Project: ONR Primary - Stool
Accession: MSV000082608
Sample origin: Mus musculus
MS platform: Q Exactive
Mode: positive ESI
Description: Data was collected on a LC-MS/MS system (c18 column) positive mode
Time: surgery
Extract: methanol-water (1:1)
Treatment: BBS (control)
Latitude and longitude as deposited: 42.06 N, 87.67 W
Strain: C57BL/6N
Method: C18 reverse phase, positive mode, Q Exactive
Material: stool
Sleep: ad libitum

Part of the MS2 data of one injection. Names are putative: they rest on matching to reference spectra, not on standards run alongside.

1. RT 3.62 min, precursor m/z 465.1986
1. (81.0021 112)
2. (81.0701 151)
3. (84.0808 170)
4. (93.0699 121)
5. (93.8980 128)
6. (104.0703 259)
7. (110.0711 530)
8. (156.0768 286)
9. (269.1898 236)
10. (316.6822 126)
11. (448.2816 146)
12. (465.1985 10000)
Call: Ion C24H30N2NaO6+, likely [M+Na]+ of C24H30N2O6; structure open. Likely class: Cinnamic acids and derivatives. This ion alone may not settle the call. Estimated probability 0.91.
Peak formulas, by exact mass: 81.0701 C6H9+; 84.0808 C5H10N+; 93.0699 C7H9+; 104.0703 C4H10NO2+; 269.1898 C19H25O+; 465.1985 C24H30N2NaO6+ precursor

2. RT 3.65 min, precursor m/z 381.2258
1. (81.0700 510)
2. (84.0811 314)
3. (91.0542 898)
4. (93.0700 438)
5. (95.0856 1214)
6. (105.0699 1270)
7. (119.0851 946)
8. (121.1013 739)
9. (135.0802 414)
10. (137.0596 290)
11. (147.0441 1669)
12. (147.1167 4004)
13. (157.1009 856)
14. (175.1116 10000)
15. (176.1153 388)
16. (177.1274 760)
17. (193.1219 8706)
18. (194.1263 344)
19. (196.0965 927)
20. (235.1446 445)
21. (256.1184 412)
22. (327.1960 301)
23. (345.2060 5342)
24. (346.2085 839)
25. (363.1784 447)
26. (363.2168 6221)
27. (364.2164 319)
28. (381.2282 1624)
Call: Ion formula C21H33O6+; adduct and structure open. Estimated probability 0.99.
Peak formulas, by exact mass: 81.0700 C6H9+; 91.0542 C7H7+; 93.0700 C7H9+; 95.0856 C7H11+; 105.0699 C8H9+; 119.0851 C9H11+; 121.1013 C9H13+; 135.0802 C9H11O+; 147.0441 C9H7O2+; 147.1167 C11H15+; 157.1009 C12H13+; 175.1116 C12H15O+; 177.1274 C12H17O+; 193.1219 C12H17O2+; 345.2060 C21H29O4+ loss of 2 H2O; 363.2168 C21H31O5+ loss of H2O; 381.2282 C21H33O6+ precursor

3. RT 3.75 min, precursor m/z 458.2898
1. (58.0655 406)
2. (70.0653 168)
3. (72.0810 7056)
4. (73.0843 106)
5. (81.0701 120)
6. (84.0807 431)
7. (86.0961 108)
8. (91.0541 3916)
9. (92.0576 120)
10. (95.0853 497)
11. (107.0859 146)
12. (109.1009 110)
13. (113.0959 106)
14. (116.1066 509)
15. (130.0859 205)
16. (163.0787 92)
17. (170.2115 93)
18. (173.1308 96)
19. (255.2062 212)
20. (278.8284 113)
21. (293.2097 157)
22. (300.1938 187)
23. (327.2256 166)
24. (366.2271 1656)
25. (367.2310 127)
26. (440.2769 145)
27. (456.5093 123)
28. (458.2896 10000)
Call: Tentative composition C27H40NO5+. Estimated probability 0.82.
Peak formulas, by exact mass: 58.0655 C3H8N+; 72.0810 C4H10N+; 84.0807 C5H10N+; 91.0541 C7H7+; 95.0853 C7H11+; 116.1066 C6H14NO+; 366.2271 C20H32NO5+ loss of C7H8; 458.2896 C27H40NO5+ precursor

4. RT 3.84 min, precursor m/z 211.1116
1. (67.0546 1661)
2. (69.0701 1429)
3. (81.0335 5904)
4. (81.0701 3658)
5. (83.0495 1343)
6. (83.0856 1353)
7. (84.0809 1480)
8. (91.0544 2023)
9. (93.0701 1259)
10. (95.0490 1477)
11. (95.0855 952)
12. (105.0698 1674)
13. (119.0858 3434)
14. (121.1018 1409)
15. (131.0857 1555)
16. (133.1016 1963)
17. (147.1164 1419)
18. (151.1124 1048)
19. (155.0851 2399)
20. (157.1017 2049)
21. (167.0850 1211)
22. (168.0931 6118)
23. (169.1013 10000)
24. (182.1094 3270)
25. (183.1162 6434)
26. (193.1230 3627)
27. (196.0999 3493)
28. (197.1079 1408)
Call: Formula only (level 4): ion C15H15O+; adduct uncertain.
Peak formulas, by exact mass: 67.0546 C5H7+; 69.0701 C5H9+; 81.0335 C5H5O+; 81.0701 C6H9+; 83.0495 C5H7O+; 91.0544 C7H7+; 93.0701 C7H9+; 95.0490 C6H7O+; 95.0855 C7H11+; 105.0698 C8H9+; 119.0858 C9H11+ loss of C6H4O; 131.0857 C10H11+ loss of C5H4O; 155.0851 C12H11+ loss of C3H4O; 157.1017 C12H13+ loss of C3H2O; 167.0850 C13H11+ loss of C2H4O; 168.0931 C13H12+•; 169.1013 C13H13+ loss of C2H2O; 182.1094 C14H14+•; 183.1162 C14H15+ loss of CO

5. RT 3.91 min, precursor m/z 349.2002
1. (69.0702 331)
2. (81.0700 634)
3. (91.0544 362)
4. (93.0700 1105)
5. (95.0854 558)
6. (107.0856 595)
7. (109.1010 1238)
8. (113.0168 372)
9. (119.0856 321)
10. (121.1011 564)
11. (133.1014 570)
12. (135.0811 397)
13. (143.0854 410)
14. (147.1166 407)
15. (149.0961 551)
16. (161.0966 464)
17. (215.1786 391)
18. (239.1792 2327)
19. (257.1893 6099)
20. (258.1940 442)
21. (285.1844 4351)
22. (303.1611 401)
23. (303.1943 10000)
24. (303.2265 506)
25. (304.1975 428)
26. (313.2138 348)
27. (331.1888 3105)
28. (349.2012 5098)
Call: Ion C20H29O5+, likely [M+H]+ of C20H28O5; structure open. Estimated probability 0.93.
Peak formulas, by exact mass: 81.0700 C6H9+; 93.0700 C7H9+; 95.0854 C7H11+; 107.0856 C8H11+; 109.1010 C8H13+; 121.1011 C9H13+; 133.1014 C10H13+; 143.0854 C11H11+; 147.1166 C11H15+; 149.0961 C10H13O+; 161.0966 C11H13O+; 239.1792 C18H23+; 257.1893 C18H25O+ loss of C2H4O4; 285.1844 C19H25O2+ loss of CH2O2 + H2O; 303.1943 C19H27O3+ loss of CH2O2; 331.1888 C20H27O4+ loss of H2O; 349.2012 C20H29O5+ precursor
Possible structures for C20H28O5 [M+H]+ (probability): Gibberellin A53, C=C1CC23CC1(O)CCC2C1(C)CCCC(C)(C(=O)O)C1C3C(=O)O 14%; C=C1C(=O)OC23CCC4C(C)(C(=O)O)CCCC4(C)C2CCC1(O)C3 9%; none of these 77%

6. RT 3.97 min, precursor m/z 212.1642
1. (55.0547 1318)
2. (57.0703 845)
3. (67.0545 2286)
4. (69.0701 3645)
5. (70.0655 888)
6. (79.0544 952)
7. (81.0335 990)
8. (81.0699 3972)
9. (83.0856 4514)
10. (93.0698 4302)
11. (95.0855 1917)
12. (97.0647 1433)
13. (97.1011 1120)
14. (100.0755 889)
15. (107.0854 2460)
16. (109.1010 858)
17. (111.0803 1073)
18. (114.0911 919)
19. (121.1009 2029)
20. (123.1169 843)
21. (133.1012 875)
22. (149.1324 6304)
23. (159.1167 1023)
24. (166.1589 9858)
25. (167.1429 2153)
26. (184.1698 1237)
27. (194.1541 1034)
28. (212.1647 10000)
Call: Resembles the [M+H-H2O]+ spectrum of Dodecanedioic acid (O=C(O)CCCCCCCCCCC(=O)O, m/z 213.1485); the precursor differs by +HN -O. That gives C12H22NO2+. Suggests O replaced by NH (such as acid to amide). The link is tentative.
Peak formulas, by exact mass: 55.0547 C4H7+; 57.0703 C4H9+; 67.0545 C5H7+; 69.0701 C5H9+; 70.0655 C4H8N+; 79.0544 C6H7+; 81.0699 C6H9+; 83.0856 C6H11+; 93.0698 C7H9+; 95.0855 C7H11+; 97.0647 C6H9O+; 97.1011 C7H13+; 107.0854 C8H11+; 109.1010 C8H13+; 111.0803 C7H11O+; 114.0911 C6H12NO+ loss of C6H10O; 121.1009 C9H13+ loss of C3H9NO2; 123.1169 C9H15+ loss of C3H7NO2; 133.1012 C10H13+ loss of C2H9NO2; 149.1324 C11H17+ loss of CH5NO2; 159.1167 C12H15+ loss of 2 H2O + NH3; 166.1589 C11H20N+ loss of CH2O2; 167.1429 C11H19O+ loss of CH3NO; 212.1647 C12H22NO2+ precursor

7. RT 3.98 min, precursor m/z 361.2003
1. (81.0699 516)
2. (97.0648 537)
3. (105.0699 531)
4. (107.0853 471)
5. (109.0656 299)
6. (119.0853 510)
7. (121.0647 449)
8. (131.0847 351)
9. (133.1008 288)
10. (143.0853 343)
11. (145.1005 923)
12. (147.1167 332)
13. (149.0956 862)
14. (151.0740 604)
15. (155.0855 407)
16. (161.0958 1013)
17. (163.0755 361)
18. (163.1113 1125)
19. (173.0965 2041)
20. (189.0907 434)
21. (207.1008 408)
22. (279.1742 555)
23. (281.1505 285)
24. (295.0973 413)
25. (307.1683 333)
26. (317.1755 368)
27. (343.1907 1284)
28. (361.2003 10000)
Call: Ion formula C21H29O5+; adduct and structure open. Estimated probability 1.00.
Peak formulas, by exact mass: 81.0699 C6H9+; 97.0648 C6H9O+; 105.0699 C8H9+; 107.0853 C8H11+; 109.0656 C7H9O+; 119.0853 C9H11+; 121.0647 C8H9O+; 131.0847 C10H11+; 133.1008 C10H13+; 143.0853 C11H11+; 145.1005 C11H13+; 147.1167 C11H15+; 149.0956 C10H13O+; 155.0855 C12H11+; 161.0958 C11H13O+; 163.0755 C10H11O2+; 163.1113 C11H15O+; 173.0965 C12H13O+; 189.0907 C12H13O2+; 207.1008 C12H15O3+; 279.1742 C20H23O+ loss of CH6O4; 307.1683 C21H23O2+ loss of 3 H2O; 317.1755 C19H25O4+ loss of C2H4O; 343.1907 C21H27O4+ loss of H2O; 361.2003 C21H29O5+ precursor

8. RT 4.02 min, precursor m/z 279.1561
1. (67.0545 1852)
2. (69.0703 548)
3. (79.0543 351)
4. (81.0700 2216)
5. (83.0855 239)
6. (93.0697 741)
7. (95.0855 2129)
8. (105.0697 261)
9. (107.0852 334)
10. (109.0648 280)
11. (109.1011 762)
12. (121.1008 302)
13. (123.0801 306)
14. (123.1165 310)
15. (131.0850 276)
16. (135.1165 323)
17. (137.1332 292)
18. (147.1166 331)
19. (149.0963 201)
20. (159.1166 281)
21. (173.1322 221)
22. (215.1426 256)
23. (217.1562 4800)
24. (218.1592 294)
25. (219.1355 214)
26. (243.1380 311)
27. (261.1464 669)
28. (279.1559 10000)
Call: Ion C14H24NaO4+, likely [M+Na]+ of C14H24O4; structure open. Estimated probability 0.97.
Peak formulas, by exact mass: 67.0545 C5H7+; 69.0703 C5H9+; 79.0543 C6H7+; 81.0700 C6H9+; 83.0855 C6H11+; 93.0697 C7H9+; 95.0855 C7H11+; 105.0697 C8H9+; 107.0852 C8H11+; 109.0648 C7H9O+; 109.1011 C8H13+; 121.1008 C9H13+; 123.0801 C8H11O+; 123.1165 C9H15+; 131.0850 C10H11+; 135.1165 C10H15+; 137.1332 C10H17+; 147.1166 C11H15+; 149.0963 C10H13O+; 159.1166 C12H15+; 173.1322 C13H17+; 217.1562 C13H22NaO+ loss of CH2O3; 219.1355 C12H20NaO2+ loss of C2H4O2; 261.1464 C14H22NaO3+ loss of H2O; 279.1559 C14H24NaO4+ precursor

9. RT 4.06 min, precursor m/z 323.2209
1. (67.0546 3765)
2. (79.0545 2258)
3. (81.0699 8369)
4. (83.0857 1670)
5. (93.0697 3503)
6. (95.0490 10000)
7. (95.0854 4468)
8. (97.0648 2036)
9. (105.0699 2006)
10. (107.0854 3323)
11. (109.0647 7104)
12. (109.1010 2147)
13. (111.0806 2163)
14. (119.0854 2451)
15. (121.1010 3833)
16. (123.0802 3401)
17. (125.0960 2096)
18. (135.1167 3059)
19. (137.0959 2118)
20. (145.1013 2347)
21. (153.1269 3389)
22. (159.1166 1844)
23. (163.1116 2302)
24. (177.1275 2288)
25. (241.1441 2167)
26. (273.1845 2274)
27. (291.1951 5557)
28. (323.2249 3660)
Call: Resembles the [M+H-H2O]+ spectrum of FA 18:3;O2 (m/z 293.2111); the precursor differs by +CH2O. Ion formula C19H31O4+. The formula is firmer than the structure.
Peak formulas, by exact mass: 67.0546 C5H7+; 79.0545 C6H7+; 81.0699 C6H9+; 83.0857 C6H11+; 93.0697 C7H9+; 95.0490 C6H7O+; 95.0854 C7H11+; 97.0648 C6H9O+; 105.0699 C8H9+; 107.0854 C8H11+; 109.0647 C7H9O+; 109.1010 C8H13+; 111.0806 C7H11O+; 119.0854 C9H11+; 121.1010 C9H13+; 123.0802 C8H11O+; 125.0960 C8H13O+; 135.1167 C10H15+; 137.0959 C9H13O+; 145.1013 C11H13+; 159.1166 C12H15+; 163.1116 C11H15O+; 177.1275 C12H17O+; 323.2249 C19H31O4+ precursor

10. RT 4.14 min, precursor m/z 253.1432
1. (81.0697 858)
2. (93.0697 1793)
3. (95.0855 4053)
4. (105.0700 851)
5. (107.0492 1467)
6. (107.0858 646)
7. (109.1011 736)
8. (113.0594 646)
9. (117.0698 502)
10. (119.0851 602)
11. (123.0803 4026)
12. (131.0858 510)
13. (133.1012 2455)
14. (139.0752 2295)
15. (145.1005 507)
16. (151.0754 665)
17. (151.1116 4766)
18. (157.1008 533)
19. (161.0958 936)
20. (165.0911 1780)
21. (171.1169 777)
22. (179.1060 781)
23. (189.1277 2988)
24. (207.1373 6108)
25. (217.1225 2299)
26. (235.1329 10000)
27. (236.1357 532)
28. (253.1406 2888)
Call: Ion C14H21O4+, likely [M+H]+ of C14H20O4; structure open. Estimated probability 0.91.
Peak formulas, by exact mass: 81.0697 C6H9+; 93.0697 C7H9+; 95.0855 C7H11+; 105.0700 C8H9+; 107.0492 C7H7O+; 107.0858 C8H11+; 109.1011 C8H13+; 113.0594 C6H9O2+; 117.0698 C9H9+; 119.0851 C9H11+; 123.0803 C8H11O+; 131.0858 C10H11+; 133.1012 C10H13+; 139.0752 C8H11O2+; 145.1005 C11H13+; 151.0754 C9H11O2+; 151.1116 C10H15O+; 157.1008 C12H13+ loss of C2H8O4; 161.0958 C11H13O+ loss of C3H8O3; 165.0911 C10H13O2+ loss of C4H8O2; 171.1169 C13H15+ loss of CH6O4; 179.1060 C11H15O2+ loss of C3H6O2; 189.1277 C13H17O+ loss of CH2O2 + H2O; 207.1373 C13H19O2+ loss of CH2O2; 217.1225 C14H17O2+ loss of 2 H2O; 235.1329 C14H19O3+ loss of H2O; 253.1406 C14H21O4+ precursor

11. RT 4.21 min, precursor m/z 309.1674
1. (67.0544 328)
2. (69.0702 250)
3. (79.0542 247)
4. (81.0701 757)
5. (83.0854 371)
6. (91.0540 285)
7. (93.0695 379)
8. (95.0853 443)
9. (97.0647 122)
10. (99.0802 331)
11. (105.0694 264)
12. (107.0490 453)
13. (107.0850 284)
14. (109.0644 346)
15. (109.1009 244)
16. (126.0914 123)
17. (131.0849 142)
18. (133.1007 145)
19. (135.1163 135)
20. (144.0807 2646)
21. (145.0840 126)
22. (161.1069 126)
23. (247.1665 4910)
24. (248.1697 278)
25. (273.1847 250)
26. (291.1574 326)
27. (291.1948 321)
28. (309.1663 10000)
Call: Ion C15H26NaO5+, likely [M+Na]+ of C15H26O5; structure open. Estimated probability 0.94.
Peak formulas, by exact mass: 67.0544 C5H7+; 69.0702 C5H9+; 79.0542 C6H7+; 81.0701 C6H9+; 83.0854 C6H11+; 91.0540 C7H7+; 93.0695 C7H9+; 95.0853 C7H11+; 99.0802 C6H11O+; 105.0694 C8H9+; 107.0490 C7H7O+; 107.0850 C8H11+; 109.0644 C7H9O+; 109.1009 C8H13+; 247.1665 C14H24NaO2+ loss of CH2O3; 291.1574 C15H24NaO4+ loss of H2O; 309.1663 C15H26NaO5+ precursor

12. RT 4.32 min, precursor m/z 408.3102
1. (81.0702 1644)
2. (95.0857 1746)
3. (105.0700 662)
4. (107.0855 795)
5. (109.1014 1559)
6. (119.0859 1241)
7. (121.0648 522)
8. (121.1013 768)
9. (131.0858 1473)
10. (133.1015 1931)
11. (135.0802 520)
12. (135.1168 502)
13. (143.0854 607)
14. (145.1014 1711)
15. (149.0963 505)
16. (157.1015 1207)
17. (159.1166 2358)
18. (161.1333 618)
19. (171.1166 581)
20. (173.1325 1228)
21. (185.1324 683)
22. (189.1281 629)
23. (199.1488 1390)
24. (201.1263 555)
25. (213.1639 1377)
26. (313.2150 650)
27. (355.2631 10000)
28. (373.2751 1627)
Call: Level 3: C24H38O4 | [M+NH4]+ | 12-Ketolithocholic acid or isomer | CC(CCC(=O)O)C1CCC2C3CCC4CC(O)CCC4(C)C3CC(=O)C12C.
Peak formulas, by exact mass: 81.0702 C6H9+; 95.0857 C7H11+; 105.0700 C8H9+; 107.0855 C8H11+; 109.1014 C8H13+; 119.0859 C9H11+; 121.1013 C9H13+; 131.0858 C10H11+; 133.1015 C10H13+; 135.1168 C10H15+; 143.0854 C11H11+; 145.1014 C11H13+; 157.1015 C12H13+; 159.1166 C12H15+; 161.1333 C12H17+; 171.1166 C13H15+; 173.1325 C13H17+; 185.1324 C14H17+; 199.1488 C15H19+; 213.1639 C16H21+; 355.2631 C24H35O2+ loss of 2 H2O + NH3

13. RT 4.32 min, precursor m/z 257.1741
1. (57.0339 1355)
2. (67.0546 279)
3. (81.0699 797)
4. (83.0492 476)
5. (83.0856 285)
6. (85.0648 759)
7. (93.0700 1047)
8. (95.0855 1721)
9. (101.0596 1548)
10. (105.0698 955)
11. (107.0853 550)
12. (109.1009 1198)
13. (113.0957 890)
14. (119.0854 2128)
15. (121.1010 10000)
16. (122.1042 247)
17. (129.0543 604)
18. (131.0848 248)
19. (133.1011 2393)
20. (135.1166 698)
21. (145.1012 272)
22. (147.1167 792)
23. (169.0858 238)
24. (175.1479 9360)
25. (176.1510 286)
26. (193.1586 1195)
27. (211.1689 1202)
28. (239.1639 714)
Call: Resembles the [M+H]+ spectrum of Dodecanedioic acid (O=C(O)CCCCCCCCCCC(=O)O, m/z 231.1591); the precursor differs by +C2H2. So [M+H]+ of C14H24O4. The scaffold is a hypothesis.
Peak formulas, by exact mass: 57.0339 C3H5O+; 67.0546 C5H7+; 81.0699 C6H9+; 83.0492 C5H7O+; 83.0856 C6H11+; 85.0648 C5H9O+; 93.0700 C7H9+; 95.0855 C7H11+; 101.0596 C5H9O2+; 105.0698 C8H9+; 107.0853 C8H11+; 109.1009 C8H13+; 119.0854 C9H11+; 121.1010 C9H13+; 131.0848 C10H11+; 133.1011 C10H13+; 135.1166 C10H15+; 147.1167 C11H15+; 175.1479 C13H19+ loss of CH6O4; 193.1586 C13H21O+ loss of CH2O2 + H2O; 211.1689 C13H23O2+ loss of CH2O2; 239.1639 C14H23O3+ loss of H2O

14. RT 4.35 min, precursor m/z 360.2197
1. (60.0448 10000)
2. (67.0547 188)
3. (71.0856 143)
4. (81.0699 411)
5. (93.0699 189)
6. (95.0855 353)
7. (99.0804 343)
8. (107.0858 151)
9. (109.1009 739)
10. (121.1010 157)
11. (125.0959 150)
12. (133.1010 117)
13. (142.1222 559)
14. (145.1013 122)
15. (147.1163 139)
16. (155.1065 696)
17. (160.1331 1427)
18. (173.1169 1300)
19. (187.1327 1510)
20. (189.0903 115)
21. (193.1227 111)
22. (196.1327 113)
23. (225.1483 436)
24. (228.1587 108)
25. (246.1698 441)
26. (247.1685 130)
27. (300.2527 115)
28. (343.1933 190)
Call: Tentative composition C18H34NO4S+. Estimated probability 0.74.
Peak formulas, by exact mass: 60.0448 C2H6NO+; 81.0699 C6H9+; 109.1009 C8H13+; 142.1222 C8H16NO+; 155.1065 C9H15O2+; 160.1331 C8H18NO2+; 173.1169 C9H17O3+; 187.1327 C10H19O3+; 225.1483 C13H21O3+; 246.1698 C12H24NO4+

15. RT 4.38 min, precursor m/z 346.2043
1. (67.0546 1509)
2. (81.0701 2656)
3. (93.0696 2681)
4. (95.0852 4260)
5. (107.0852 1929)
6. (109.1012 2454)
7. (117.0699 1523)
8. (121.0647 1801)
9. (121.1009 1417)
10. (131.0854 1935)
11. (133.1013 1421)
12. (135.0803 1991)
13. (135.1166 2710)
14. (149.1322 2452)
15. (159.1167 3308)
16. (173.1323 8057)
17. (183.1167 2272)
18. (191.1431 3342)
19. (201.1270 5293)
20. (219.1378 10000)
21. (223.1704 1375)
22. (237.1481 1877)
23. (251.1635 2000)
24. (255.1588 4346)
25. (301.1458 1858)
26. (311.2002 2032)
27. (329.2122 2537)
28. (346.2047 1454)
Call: The ion is best explained as C17H32NO4S+.
Peak formulas, by exact mass: 67.0546 C5H7+; 81.0701 C6H9+; 93.0696 C7H9+; 95.0852 C7H11+; 107.0852 C8H11+; 109.1012 C8H13+; 117.0699 C9H9+; 121.0647 C8H9O+; 121.1009 C9H13+; 131.0854 C10H11+; 133.1013 C10H13+; 135.0803 C9H11O+; 135.1166 C10H15+; 149.1322 C11H17+; 159.1167 C12H15+; 173.1323 C13H17+; 183.1167 C14H15+; 191.1431 C13H19O+; 201.1270 C14H17O+; 219.1378 C14H19O2+; 237.1481 C14H21O3+; 251.1635 C15H23O3+ loss of C2H9NOS; 255.1588 C14H23O4+ loss of C3H9NS; 301.1458 C15H25O4S+ loss of C2H7N; 346.2047 C17H32NO4S+ precursor

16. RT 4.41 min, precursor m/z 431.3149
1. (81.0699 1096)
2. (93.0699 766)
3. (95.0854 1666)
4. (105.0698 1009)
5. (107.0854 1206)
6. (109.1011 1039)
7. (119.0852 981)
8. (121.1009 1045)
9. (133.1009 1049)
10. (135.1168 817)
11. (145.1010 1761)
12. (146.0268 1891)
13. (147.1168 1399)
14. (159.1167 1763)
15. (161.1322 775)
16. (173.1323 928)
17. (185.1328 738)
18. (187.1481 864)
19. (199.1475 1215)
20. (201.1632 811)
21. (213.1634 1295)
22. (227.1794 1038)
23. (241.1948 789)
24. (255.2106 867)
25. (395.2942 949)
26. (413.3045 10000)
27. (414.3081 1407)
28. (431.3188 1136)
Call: C27H46O6, [M+H-2H2O]+, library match (level 2). SMILES C1CC(C(C)CCCC(CO)C(=O)O)C2(C)C(O)CC3C(C(O)CC4CC(O)CCC43C)C12.
Peak formulas, by exact mass: 95.0854 C7H11+; 105.0698 C8H9+; 107.0854 C8H11+; 109.1011 C8H13+; 119.0852 C9H11+; 121.1009 C9H13+; 133.1009 C10H13+; 135.1168 C10H15+; 145.1010 C11H13+; 147.1168 C11H15+; 159.1167 C12H15+; 161.1322 C12H17+; 173.1323 C13H17+; 185.1328 C14H17+; 187.1481 C14H19+; 199.1475 C15H19+; 201.1632 C15H21+; 213.1634 C16H21+; 227.1794 C17H23+; 241.1948 C18H25+; 255.2106 C19H27+; 395.2942 C27H39O2+ loss of 2 H2O; 413.3045 C27H41O3+ loss of H2O; 431.3188 C27H43O4+ precursor

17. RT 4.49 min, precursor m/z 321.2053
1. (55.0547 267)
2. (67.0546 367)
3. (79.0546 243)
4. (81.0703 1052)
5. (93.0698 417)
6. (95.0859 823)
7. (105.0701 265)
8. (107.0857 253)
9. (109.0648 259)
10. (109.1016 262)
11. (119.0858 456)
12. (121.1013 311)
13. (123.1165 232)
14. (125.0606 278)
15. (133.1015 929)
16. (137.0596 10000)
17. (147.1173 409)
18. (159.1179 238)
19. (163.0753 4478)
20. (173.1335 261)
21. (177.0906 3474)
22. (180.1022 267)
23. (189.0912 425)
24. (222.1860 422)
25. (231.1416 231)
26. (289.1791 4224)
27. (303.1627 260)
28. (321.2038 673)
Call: Ion formula C19H29O4+; adduct and structure open. Estimated probability 0.99.
Peak formulas, by exact mass: 81.0703 C6H9+; 93.0698 C7H9+; 95.0859 C7H11+; 119.0858 C9H11+; 133.1015 C10H13+; 137.0596 C8H9O2+; 147.1173 C11H15+; 163.0753 C10H11O2+; 177.0906 C11H13O2+; 189.0912 C12H13O2+; 289.1791 C18H25O3+ loss of CH4O; 321.2038 C19H29O4+ precursor

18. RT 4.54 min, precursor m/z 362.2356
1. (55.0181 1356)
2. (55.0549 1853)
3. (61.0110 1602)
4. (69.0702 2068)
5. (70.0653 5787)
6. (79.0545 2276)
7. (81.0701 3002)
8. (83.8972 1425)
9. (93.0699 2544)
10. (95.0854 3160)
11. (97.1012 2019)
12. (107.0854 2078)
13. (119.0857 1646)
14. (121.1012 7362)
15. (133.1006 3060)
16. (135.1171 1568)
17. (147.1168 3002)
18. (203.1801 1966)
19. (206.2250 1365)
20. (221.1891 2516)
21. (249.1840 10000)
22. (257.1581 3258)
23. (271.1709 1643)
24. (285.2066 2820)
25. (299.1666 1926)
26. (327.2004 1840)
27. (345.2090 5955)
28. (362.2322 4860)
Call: Tentative composition C18H36NO4S+. Estimated probability 0.78.
Peak formulas, by exact mass: 55.0181 C3H3O+; 55.0549 C4H7+; 61.0110 C2H5S+; 69.0702 C5H9+; 79.0545 C6H7+; 81.0701 C6H9+; 93.0699 C7H9+; 95.0854 C7H11+; 97.1012 C7H13+; 107.0854 C8H11+; 119.0857 C9H11+; 121.1012 C9H13+; 133.1006 C10H13+; 135.1171 C10H15+; 147.1168 C11H15+; 203.1801 C15H23+; 221.1891 C15H25O+; 249.1840 C16H25O2+; 285.2066 C16H29O4+ loss of C2H7NS; 299.1666 C16H27O3S+ loss of C2H9NO; 345.2090 C18H33O4S+ loss of NH3; 362.2322 C18H36NO4S+ precursor

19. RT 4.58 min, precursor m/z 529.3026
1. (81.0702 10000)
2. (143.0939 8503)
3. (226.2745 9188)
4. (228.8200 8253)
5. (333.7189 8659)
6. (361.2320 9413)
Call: Unknown.

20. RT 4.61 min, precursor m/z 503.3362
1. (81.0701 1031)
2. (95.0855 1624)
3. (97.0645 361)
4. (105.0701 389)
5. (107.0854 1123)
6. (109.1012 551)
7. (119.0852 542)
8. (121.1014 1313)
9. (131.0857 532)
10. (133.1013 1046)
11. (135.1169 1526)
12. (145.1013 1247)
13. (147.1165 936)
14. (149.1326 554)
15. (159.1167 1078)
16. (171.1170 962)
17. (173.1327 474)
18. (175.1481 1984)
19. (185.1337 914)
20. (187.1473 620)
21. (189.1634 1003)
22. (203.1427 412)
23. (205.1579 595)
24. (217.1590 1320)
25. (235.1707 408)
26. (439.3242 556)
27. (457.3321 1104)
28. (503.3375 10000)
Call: Formula only (level 4): ion C30H47O6+; adduct uncertain.
Peak formulas, by exact mass: 81.0701 C6H9+; 95.0855 C7H11+; 97.0645 C6H9O+; 105.0701 C8H9+; 107.0854 C8H11+; 109.1012 C8H13+; 119.0852 C9H11+; 121.1014 C9H13+; 131.0857 C10H11+; 133.1013 C10H13+; 135.1169 C10H15+; 145.1013 C11H13+; 147.1165 C11H15+; 149.1326 C11H17+; 159.1167 C12H15+; 171.1170 C13H15+; 173.1327 C13H17+; 175.1481 C13H19+; 187.1473 C14H19+; 189.1634 C14H21+; 203.1427 C14H19O+; 205.1579 C14H21O+; 217.1590 C15H21O+; 457.3321 C29H45O4+ loss of CH2O2; 503.3375 C30H47O6+ precursor

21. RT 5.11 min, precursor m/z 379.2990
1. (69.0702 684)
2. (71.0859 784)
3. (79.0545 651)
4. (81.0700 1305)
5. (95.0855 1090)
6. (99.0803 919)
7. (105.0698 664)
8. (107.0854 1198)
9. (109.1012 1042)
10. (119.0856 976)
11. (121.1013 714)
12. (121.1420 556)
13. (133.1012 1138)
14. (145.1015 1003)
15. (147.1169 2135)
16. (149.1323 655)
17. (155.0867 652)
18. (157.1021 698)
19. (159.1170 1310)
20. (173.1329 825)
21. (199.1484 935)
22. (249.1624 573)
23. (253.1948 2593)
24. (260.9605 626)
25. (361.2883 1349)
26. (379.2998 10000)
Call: Tentative composition C27H39O+. Estimated probability 0.90.
Peak formulas, by exact mass: 69.0702 C5H9+; 71.0859 C5H11+; 79.0545 C6H7+; 81.0700 C6H9+; 95.0855 C7H11+; 99.0803 C6H11O+; 105.0698 C8H9+; 107.0854 C8H11+; 109.1012 C8H13+; 119.0856 C9H11+; 121.1013 C9H13+; 133.1012 C10H13+; 145.1015 C11H13+; 147.1169 C11H15+; 149.1323 C11H17+; 159.1170 C12H15+; 173.1329 C13H17+; 199.1484 C15H19+; 253.1948 C19H25+; 361.2883 C27H37+ loss of H2O; 379.2998 C27H39O+ precursor

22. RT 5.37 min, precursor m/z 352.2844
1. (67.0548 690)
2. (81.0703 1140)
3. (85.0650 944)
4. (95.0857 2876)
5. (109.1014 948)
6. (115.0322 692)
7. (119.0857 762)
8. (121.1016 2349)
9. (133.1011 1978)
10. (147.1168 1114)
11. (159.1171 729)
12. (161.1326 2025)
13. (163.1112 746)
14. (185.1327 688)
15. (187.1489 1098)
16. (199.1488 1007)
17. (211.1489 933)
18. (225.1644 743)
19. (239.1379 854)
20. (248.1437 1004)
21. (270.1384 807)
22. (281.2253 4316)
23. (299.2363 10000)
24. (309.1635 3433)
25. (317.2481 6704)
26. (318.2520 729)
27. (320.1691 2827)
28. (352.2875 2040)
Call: Ion C21H38NO3+, likely [M+NH4]+ of C21H34O3; structure open. Estimated probability 0.92.
Peak formulas, by exact mass: 67.0548 C5H7+; 81.0703 C6H9+; 85.0650 C5H9O+; 95.0857 C7H11+; 109.1014 C8H13+; 119.0857 C9H11+; 121.1016 C9H13+; 133.1011 C10H13+; 147.1168 C11H15+; 159.1171 C12H15+; 161.1326 C12H17+; 163.1112 C11H15O+; 185.1327 C14H17+; 187.1489 C14H19+; 281.2253 C21H29+ loss of H9NO3; 299.2363 C21H31O+ loss of 2 H2O + NH3; 317.2481 C21H33O2+ loss of H2O + NH3; 352.2875 C21H38NO3+ precursor
Possible structures for C21H34O3 [M+NH4]+ (probability): CC(=O)C1CCC2C3CC(O)C4CC(O)CCC4(C)C3CCC12C 27%; 5alpha-pregnan-3alpha,11beta-diol-20-one, CC(=O)C1CCC2C3CCC4CC(O)CCC4(C)C3C(O)CC12C 20%; 3alpha,12alpha-Dihydroxy-5beta-pregnan-20-one, CC(=O)C1CCC2C3CCC4CC(O)CCC4(C)C3CC(O)C12C 10%; CC(=O)C1CCC2C3CCC4CC(O)(O)CCC4(C)C3CCC12C 9%; CC(=O)C1(O)CCC2C3CCC4CC(O)CCC4(C)C3CCC21C 7%; none of these 27%
